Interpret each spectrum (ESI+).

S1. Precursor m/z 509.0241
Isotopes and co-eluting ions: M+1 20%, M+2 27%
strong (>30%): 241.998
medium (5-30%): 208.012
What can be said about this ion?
No confident match or formula. It comes off at 256 s.

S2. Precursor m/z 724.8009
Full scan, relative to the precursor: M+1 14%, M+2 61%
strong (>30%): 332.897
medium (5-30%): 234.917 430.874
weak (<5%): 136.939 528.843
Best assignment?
No confident match or formula. It comes off at 261 s.

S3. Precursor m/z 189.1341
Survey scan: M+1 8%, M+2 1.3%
strong (>30%): 70.063 [C4H8N+]
medium (5-30%): 60.055
weak (<5%): 112.086 130.085
What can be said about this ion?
C7H17N4O2+; most likely C7H16N4O2 as [M+H]+. No structure assigned. It comes off at 269 s.
Structure candidates for C7H16N4O2 [M+H]+, most likely first: Arginine methyl ester, COC(=O)C(N)CCCN=C(N)N (0.13); something else (0.87)

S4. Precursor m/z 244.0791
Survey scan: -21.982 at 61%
strong (>30%): 118.087 [C5H12NO2+]
medium (5-30%): 40.963 127.097 244.077 [C8H15NNaO6+ precursor]
Identity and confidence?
C8H15NNaO6+; most likely C8H15NO6 as [M+Na]+. No structure assigned. This ion alone may not settle the call. It comes off at 269 s.

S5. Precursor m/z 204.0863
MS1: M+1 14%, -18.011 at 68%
strong (>30%): 84.044 [C4H6NO+] 96.044 [C5H6NO+] 126.058 138.058
medium (5-30%): 69.032 [C4H5O+] 70.063 80.048 [C5H6N+] 81.034 [C5H5O+] 83.013 [C4H3O2+] 97.028 [C5H5O2+] 98.058 99.043 [C5H7O2+] 109.029 [C6H5O2+ (C2H9NO3 lost)] 144.061
Which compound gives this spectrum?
N-acetylglucosamine, C8H15NO6, [M+H-H2O]+, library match (level 2). SMILES C(O)C1OC(O)C(N=C(C)O)C(O)C1O Could also be N-Acetyl-D-Mannosamine (CC(O)=NC(C=O)C(O)C(O)C(O)CO). It comes off at 270 s.

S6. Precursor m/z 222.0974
strong (>30%): 96.043 138.053
medium (5-30%): 60.044 [C2H6NO+] 69.034 [C4H5O+] 70.065 [C4H8N+] 80.047 81.033 [C5H5O+] 84.042 97.026 98.061 [C5H8NO+] 98.973 109.029 [C6H5O2+] 126.052 144.066 [C6H10NO3+ (C2H6O3 lost)]
What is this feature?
C8H16NO6+; most likely C8H15NO6 as [M+H]+. No structure assigned. It comes off at 270 s.
Structure candidates for C8H15NO6 [M+H]+, most likely first: N-acetylglucosamine, CC(=O)NC1C(O)OC(CO)C(O)C1O (0.37); N-Acetyl-D-Mannosamine, CC(=O)NC(C=O)C(O)C(O)C(O)CO (0.11); CC(=O)NC(C(=O)C(O)CO)C(O)CO (0.04); something else (0.48)

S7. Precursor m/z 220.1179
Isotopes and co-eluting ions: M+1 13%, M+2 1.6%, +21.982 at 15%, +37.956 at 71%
strong (>30%): 72.043 85.028 86.031 87.035 90.055 [C3H8NO2+] 98.021 124.073
medium (5-30%): 43.017 [C2H3O+] 57.066 67.055 [C5H7+] 70.029 [C3H4NO+] 85.065 [C5H9O+] 95.048 [C6H7O+] 142.088 [C7H12NO2+ (C2H6O3 lost)]
Which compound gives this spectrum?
[M+H]+, C9H17NO5, CC(C)(CO)C(O)C(=O)NCCC(=O)O, pantothenic acid [level 2]. It comes off at 271 s.

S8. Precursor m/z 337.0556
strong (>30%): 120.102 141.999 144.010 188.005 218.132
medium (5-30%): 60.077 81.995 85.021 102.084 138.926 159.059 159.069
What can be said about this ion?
No annotation. It comes off at 273 s.

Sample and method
Organism: Homo sapiens
Mass spectrometer: ABI Sciex 6600 TripleTOF
Material: Cultured cells
Strain: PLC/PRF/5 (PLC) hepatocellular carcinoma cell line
Genotype: circLARP2 knockout
Run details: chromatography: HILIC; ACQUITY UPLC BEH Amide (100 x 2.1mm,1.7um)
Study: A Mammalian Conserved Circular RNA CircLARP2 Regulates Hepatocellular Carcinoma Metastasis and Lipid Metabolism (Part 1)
